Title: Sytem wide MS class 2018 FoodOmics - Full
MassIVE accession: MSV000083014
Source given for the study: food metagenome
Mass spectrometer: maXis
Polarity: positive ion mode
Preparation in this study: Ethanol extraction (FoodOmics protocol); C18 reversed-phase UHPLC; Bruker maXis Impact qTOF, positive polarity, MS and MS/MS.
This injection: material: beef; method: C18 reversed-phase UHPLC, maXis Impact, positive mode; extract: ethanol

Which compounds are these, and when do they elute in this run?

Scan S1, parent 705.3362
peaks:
  - [70.0655, 139, "C4H8N+"]
  - [120.0799, 385]
  - [129.1017, 115, "C6H13N2O+"]
  - [133.0612, 103, "C4H9N2O3+"]
  - [136.0740, 126]
  - [147.0775, 154, "C5H11N2O3+"]
  - [159.0895, 100]
  - [173.0912, 138]
  - [199.1078, 426, "C9H15N2O3+"]
  - [211.1451, 93]
  - [213.1216, 234, "C8H16F3N2O+"]
  - [217.1343, 224]
  - [227.1012, 494, "C8H14F3N2O2+"]
  - [245.1272, 460, "C12H16F3N2+"]
  - [265.1194, 121]
  - [294.1457, 98]
  - [298.1727, 170]
  - [374.1686, 170]
  - [490.2108, 139]
  - [509.2409, 126]
  - [602.3182, 93]
  - [631.8032, 370]
  - [632.2975, 301]
  - [632.8075, 149]
  - [639.3083, 149]
  - [696.8195, 125]
  - [703.3322, 97]
  - [705.3375, 999]
ID: Ion C38H44F3N6O4+; neutral C38H43F3N6O4, RDBE 19; structure open. Retention time: 3.8 min.

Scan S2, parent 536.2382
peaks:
  - [86.0974, 130, "C5H12N+"]
  - [102.0551, 69, "C4H8NO2+"]
  - [104.0532, 669, "C4H10NS+"]
  - [106.0504, 125, "C3H8NO3+"]
  - [113.0713, 153, "C5H9N2O+"]
  - [143.1198, 127]
  - [161.0748, 306, "C6H13N2OS+"]
  - [171.1133, 500, "C8H15N2O2+"]
  - [172.1136, 59]
  - [188.0730, 155]
  - [189.0695, 344]
  - [199.0705, 61]
  - [217.0815, 999, "C8H13N2O5+"]
  - [218.0842, 61]
  - [233.0950, 304]
  - [235.0908, 341, "C12H15N2OS+"]
  - [257.1323, 106]
  - [261.0919, 310]
  - [300.1551, 58, "C13H22N3O5+"]
  - [302.1537, 210, "C13H24N3O3S+"]
  - [318.1114, 250, "C12H20N3O5S+"]
  - [366.1298, 103, "C8H24N5O9S+ (C13H14 lost)"]
  - [403.2006, 94]
  - [405.1427, 91, "C15H25N4O7S+ (C6H13NO2 lost)"]
  - [423.1570, 67]
  - [431.1971, 196, "C18H31N4O6S+ (C3H7NO3 lost)"]
  - [432.1944, 64]
  - [536.2440, 100, "precursor"]
ID: Likely formula C21H37N5O9S ([M+H]+, ion C21H38N5O9S+). Likely class: Polypeptides. (p = 0.99). Retention time: 2.4 min.

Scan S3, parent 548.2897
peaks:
  - [86.0965, 72, "C5H12N+"]
  - [116.0708, 36]
  - [132.1016, 90, "C6H14NO2+"]
  - [145.0957, 121]
  - [156.1003, 77]
  - [161.0906, 186]
  - [171.0745, 57]
  - [173.0914, 106, "C7H13N2O3+"]
  - [173.1281, 40]
  - [189.0857, 225]
  - [197.1281, 96, "C10H17N2O2+"]
  - [201.1221, 999]
  - [202.1263, 120]
  - [203.1363, 37]
  - [215.1374, 239]
  - [219.1327, 212]
  - [229.1170, 272, "C8H15N5O3+•"]
  - [230.1207, 33]
  - [243.1322, 72]
  - [258.1431, 52]
  - [284.1597, 82, "C13H22N3O4+"]
  - [308.1584, 60]
  - [312.1534, 108]
  - [320.1809, 123, "C13H26N3O6+"]
  - [326.1686, 63, "C10H24N5O7+"]
  - [330.1638, 101]
  - [344.1794, 44]
  - [399.1851, 40]
ID: Likely formula C23H41N5O10 ([M+H]+, ion C23H42N5O10+). (p = 0.97). Retention time: 3.6 min.

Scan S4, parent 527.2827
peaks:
  - [70.0665, 65]
  - [133.0607, 50, "C4H9N2O3+"]
  - [153.1020, 40]
  - [169.1328, 107]
  - [171.1131, 86, "C8H15N2O2+"]
  - [181.0959, 37]
  - [197.1282, 200, "C10H17N2O2+"]
  - [198.1327, 30]
  - [199.1072, 104, "C9H15N2O3+"]
  - [213.0868, 88, "C9H13N2O4+"]
  - [230.1133, 999, "C9H16N3O4+"]
  - [231.1152, 134]
  - [254.1492, 31]
  - [298.1770, 96, "C14H24N3O4+"]
  - [313.1519, 41, "C13H21N4O5+"]
  - [331.1611, 103, "C13H23N4O6+ (C10H16N2O2 lost)"]
  - [428.2144, 78, "C18H30N5O7+ (C5H9NO lost)"]
  - [527.2813, 243, "precursor"]
ID: Likely formula C23H38N6O8 ([M+H]+, ion C23H39N6O8+). (p = 0.97). Retention time: 1.0 min.
Candidates for C23H38N6O8 [M+H]+, with the chance of each: CC(C)C(N)C(=O)N1CCCC1C(=O)NC(C(=O)N1CCCC1C(=O)NC(CC(N)=O)C(=O)O)C(C)O (in silico) 0.20 | something else 0.80

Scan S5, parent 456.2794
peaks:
  - [70.0650, 256, "C4H8N+"]
  - [86.0959, 299, "C5H12N+"]
  - [120.0801, 168, "C8H10N+"]
  - [125.0695, 318]
  - [132.1000, 168]
  - [155.0810, 261, "C7H11N2O2+"]
  - [167.0810, 197, "C8H11N2O2+"]
  - [183.1485, 886]
  - [184.1070, 370]
  - [193.1320, 288]
  - [195.0756, 618, "C7H9N5O2+•"]
  - [196.0593, 229, "C7H8N4O3+•"]
  - [211.1432, 402]
  - [212.1015, 562]
  - [220.1433, 431]
  - [221.1285, 809, "C12H17N2O2+"]
  - [245.1838, 331]
  - [249.1251, 215, "C13H17N2O3+"]
  - [266.1495, 999, "C13H20N3O3+ (C8H18N2O3 lost)"]
  - [307.1762, 175, "C15H23N4O3+ (C6H15NO3 lost)"]
  - [308.1581, 876, "C10H22N5O6+ (C11H16 lost)"]
  - [325.1858, 523, "C15H25N4O4+ (C6H13NO2 lost)"]
  - [334.2116, 260, "C18H28N3O3+ (C3H10N2O3 lost)"]
  - [342.2374, 345, "C17H32N3O4+ (C4H6N2O2 lost)"]
  - [352.2195, 180, "C13H30N5O6+ (C8H8 lost)"]
  - [380.2166, 172, "C19H30N3O5+ (C2H8N2O lost)"]
  - [422.2274, 610]
  - [456.2787, 204, "precursor"]
ID: Likely formula C21H37N5O6 ([M+H]+, ion C21H38N5O6+). (p = 0.99). Retention time: 3.7 min.
Candidates for C21H37N5O6 [M+H]+, with the chance of each: CC(C)CC(NC(=O)C(CC(C)C)NC(=O)C1CCCN1C(=O)C(N)CC(N)=O)C(=O)O (in silico) 0.06 | CCC(C)C(NC(=O)C(CC(C)C)NC(=O)C1CCCN1C(=O)C(N)CC(N)=O)C(=O)O (in silico) 0.04 | CCC(C)C(NC(=O)C1CCCN1C(=O)C(N)CC(N)=O)C(=O)NC(CC(C)C)C(=O)O (in silico) 0.03 | something else 0.87

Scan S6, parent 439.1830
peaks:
  - [84.0455, 287, "C4H6NO+"]
  - [102.0555, 845, "C4H8NO2+"]
  - [117.0659, 531, "C4H9N2O2+"]
  - [120.0806, 967, "C8H10N+"]
  - [121.0835, 91]
  - [127.0883, 66]
  - [130.0502, 145, "C5H8NO3+"]
  - [141.0649, 239]
  - [145.0602, 705, "C5H9N2O3+"]
  - [155.0817, 72, "C7H11N2O2+"]
  - [159.0775, 439, "C6H11N2O3+"]
  - [166.0861, 999, "C9H12NO2+"]
  - [167.0897, 103]
  - [170.0453, 166, "C7H8NO4+"]
  - [187.0722, 397, "C7H11N2O4+"]
  - [187.1059, 144]
  - [231.1122, 458, "C13H15N2O2+"]
  - [232.1130, 72]
  - [246.1089, 82, "C9H16N3O5+ (C10H11NO3 lost)"]
  - [256.0939, 69, "C10H14N3O5+ (C9H13NO3 lost)"]
  - [259.1104, 64]
  - [274.1032, 266, "C10H16N3O6+ (C9H11NO2 lost)"]
  - [277.1179, 646, "C14H17N2O4+ (C5H10N2O4 lost)"]
  - [278.1205, 199]
  - [284.1604, 111, "C13H22N3O4+ (C6H5NO4 lost)"]
  - [303.1699, 112, "C17H23N2O3+ (C2H4N2O5 lost)"]
  - [317.1151, 65, "C16H17N2O5+ (C3H10N2O3 lost)"]
  - [334.1449, 66]
ID: Likely formula C19H26N4O8 ([M+H]+, ion C19H27N4O8+). Likely class: Polypeptides. (p = 0.99). Retention time: 1.4 min.
Candidates for C19H26N4O8 [M+H]+, with the chance of each: NC(CO)C(=O)NCC(=O)NC(CCC(=O)O)C(=O)NC(Cc1ccccc1)C(=O)O (in silico) 0.23 | something else 0.77

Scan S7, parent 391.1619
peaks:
  - [84.0448, 39]
  - [102.0554, 87, "C4H8NO2+"]
  - [118.0649, 51, "C8H8N+"]
  - [124.0381, 55]
  - [130.0658, 88, "C9H8N+"]
  - [132.0810, 68, "C9H10N+"]
  - [141.0645, 107]
  - [144.0830, 87]
  - [146.0610, 296, "C9H8NO+"]
  - [147.0596, 51]
  - [153.0663, 43, "C7H9N2O2+"]
  - [159.0915, 256, "C10H11N2+"]
  - [160.0764, 44, "C10H10NO+"]
  - [160.0966, 37]
  - [170.0604, 49, "C11H8NO+"]
  - [187.0722, 47, "C7H11N2O4+"]
  - [188.0708, 999, "C11H10NO2+"]
  - [189.0724, 83]
  - [205.0953, 79]
ID: Likely formula C18H22N4O6 ([M+H]+, ion C18H23N4O6+). (p = 0.99). Retention time: 2.3 min.
Candidates for C18H22N4O6 [M+H]+, with the chance of each: NCC(=O)NC(CCC(=O)O)C(=O)NC(Cc1c[nH]c2ccccc12)C(=O)O 0.30 | NC(CCC(=O)O)C(=O)NCC(=O)NC(Cc1c[nH]c2ccccc12)C(=O)O 0.05 | something else 0.65

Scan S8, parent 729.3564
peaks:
  - [124.0872, 129, "C6H10N3+"]
  - [136.0762, 66, "C8H10NO+"]
  - [183.1502, 67, "C10H19N2O+"]
  - [211.1454, 37, "C11H19N2O2+"]
  - [227.1138, 516]
  - [228.1154, 67]
  - [233.1280, 60, "C13H17N2O2+"]
  - [242.1282, 52, "C14H16N3O+"]
  - [243.1280, 32]
  - [261.1224, 112]
  - [263.1139, 43]
  - [270.1209, 43, "C10H16N5O4+"]
  - [281.1228, 100, "C11H21O8+"]
  - [338.1505, 65, "C19H20N3O3+"]
  - [356.1539, 201]
  - [356.2011, 39, "C25H26NO+"]
  - [357.1575, 43]
  - [469.2380, 39]
  - [475.2628, 37, "C18H35N8O7+"]
  - [491.2554, 40]
  - [503.2494, 47]
  - [566.2926, 136, "C25H40N7O8+ (C9H9NO2 lost)"]
  - [567.2978, 43]
  - [626.3297, 76, "C31H44N7O7+ (C3H5NO3 lost)"]
  - [654.3215, 122]
  - [655.3300, 50]
  - [711.3399, 39]
  - [729.3571, 999, "precursor"]
ID: Likely formula C34H48N8O10 ([M+H]+, ion C34H49N8O10+). (p = 0.97). Retention time: 2.5 min.

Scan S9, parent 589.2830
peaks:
  - [72.0815, 109, "C4H10N+"]
  - [86.0970, 90, "C5H12N+"]
  - [130.0494, 211, "C5H8NO3+"]
  - [143.0457, 36]
  - [147.0758, 716, "C5H11N2O3+"]
  - [148.0806, 59]
  - [185.0553, 155, "C7H9N2O4+"]
  - [185.1635, 78]
  - [203.0669, 284]
  - [204.0677, 61]
  - [213.1530, 31]
  - [231.0611, 951, "C8H11N2O6+"]
  - [232.0621, 128]
  - [243.1323, 80]
  - [260.1615, 483, "C11H22N3O4+"]
  - [261.1646, 83]
  - [284.1247, 62, "C12H18N3O5+"]
  - [302.1337, 296]
  - [303.1442, 57]
  - [310.1760, 39]
  - [330.1300, 999, "C13H20N3O7+"]
  - [331.1304, 223]
  - [332.1332, 33]
  - [443.2144, 128, "C19H31N4O8+ (C5H10N2O3 lost)"]
  - [444.2085, 31]
ID: Likely formula C24H40N6O11 ([M+H]+, ion C24H41N6O11+). (p = 0.99). Retention time: 1.7 min.

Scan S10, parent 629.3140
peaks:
  - [84.0435, 24]
  - [84.0815, 15, "C5H10N+"]
  - [86.0965, 80, "C5H12N+"]
  - [102.0546, 119, "C4H8NO2+"]
  - [129.1021, 108, "C6H13N2O+"]
  - [130.0498, 14, "C5H8NO3+"]
  - [130.0860, 89, "C6H12NO2+"]
  - [147.1115, 189]
  - [148.1132, 20]
  - [167.0825, 23, "C8H11N2O2+"]
  - [195.0762, 19, "C9H11N2O3+"]
  - [197.1275, 34, "C8H15N5O+•"]
  - [213.0858, 56]
  - [213.1192, 13, "C5H17N4O5+"]
  - [215.1386, 18, "C10H19N2O3+"]
  - [241.0806, 142]
  - [242.0876, 16]
  - [242.1842, 16]
  - [260.1969, 118, "C12H26N3O3+"]
  - [261.2004, 23]
  - [342.1302, 34]
  - [352.1177, 15]
  - [370.1219, 104, "C10H20N5O10+"]
  - [371.1304, 28]
  - [371.2270, 46]
  - [455.2142, 24, "C20H31N4O8+ (C7H14N2O3 lost)"]
  - [611.3054, 20, "C27H43N6O10+ (H2O lost)"]
  - [629.3143, 999, "precursor"]
ID: Likely formula C27H44N6O11 ([M+H]+, ion C27H45N6O11+). Likely class: Polypeptides. (p = 0.95). Retention time: 1.5 min.
Candidates, with the chance of each: CCC(C)C(NC(=O)C(CCC(=O)O)NC(=O)C(CCC(=O)O)NC(=O)C1CCC(=O)N1)C(=O)NC(CCCCN)C(=O)O as [M+H]+ (in silico) 0.08 | CC(C)CC(NC(=O)C(CCC(=O)O)NC(=O)C(CCC(=O)O)NC(=O)C1CCC(=O)N1)C(=O)NC(CCCCN)C(=O)O as [M+H]+ (in silico) 0.07 | CC(C)CC(NC(=O)C(CCC(=O)O)NC(=O)C(CCC(=O)O)NC(=O)C(N)CCC(=O)O)C(=O)NC(CCCCN)C(=O)O as [M+H-H2O]+ 0.03 | something else 0.82

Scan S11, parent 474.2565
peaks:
  - [84.0791, 55]
  - [86.0967, 167, "C5H12N+"]
  - [126.0561, 80, "C6H8NO2+"]
  - [127.0852, 54]
  - [129.1023, 126, "C6H13N2O+"]
  - [130.0492, 429, "C5H8NO3+"]
  - [138.0552, 337, "C7H8NO2+"]
  - [142.0879, 79]
  - [144.0625, 119]
  - [147.0759, 972, "C5H11N2O3+"]
  - [148.0620, 154, "C6H6N5+"]
  - [168.0661, 88, "C8H10NO3+"]
  - [169.0979, 89, "C8H13N2O2+"]
  - [173.0919, 76, "C7H13N2O3+"]
  - [186.0757, 75, "C8H12NO4+"]
  - [187.1081, 999, "C8H15N2O3+"]
  - [188.1116, 167]
  - [199.1051, 83, "C4H15N4O5+"]
  - [215.1041, 390, "C9H15N2O4+"]
  - [260.1614, 362, "C11H22N3O4+"]
  - [301.1396, 173, "C13H21N2O6+ (C7H15N3O2 lost)"]
  - [328.1858, 69, "C15H26N3O5+ (C5H10N2O3 lost)"]
ID: Likely formula C20H35N5O8 ([M+H]+, ion C20H36N5O8+). (p = 0.94). Retention time: 1.3 min.
Candidates for C20H35N5O8 [M+H]+, with the chance of each: CCC(C)C(NC(=O)C(NC(=O)C(N)CC(=O)O)C(C)C)C(=O)NC(CCC(N)=O)C(=O)O (in silico) 0.06 | CC(C)CC(NC(=O)C(NC(=O)C(N)CC(=O)O)C(C)C)C(=O)NC(CCC(N)=O)C(=O)O (in silico) 0.05 | something else 0.89

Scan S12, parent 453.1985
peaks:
  - [120.0810, 999, "C8H10N+"]
  - [121.0828, 115]
  - [126.0540, 119, "C4H6N4O+•"]
  - [129.0650, 61]
  - [144.0654, 428, "C6H10NO3+"]
  - [171.0751, 42]
  - [189.0865, 211, "C7H13N2O4+"]
  - [199.0707, 193, "C8H11N2O4+"]
  - [217.0824, 66, "C8H13N2O5+"]
  - [221.1289, 91, "C12H17N2O2+"]
  - [237.1226, 165, "C12H17N2O3+"]
  - [238.1281, 36]
  - [249.1257, 31]
  - [318.1487, 33]
  - [346.1392, 52, "C17H20N3O5+ (C3H9NO3 lost)"]
ID: Likely formula C20H28N4O8 ([M+H]+, ion C20H29N4O8+). (p = 0.99). Retention time: 1.6 min.
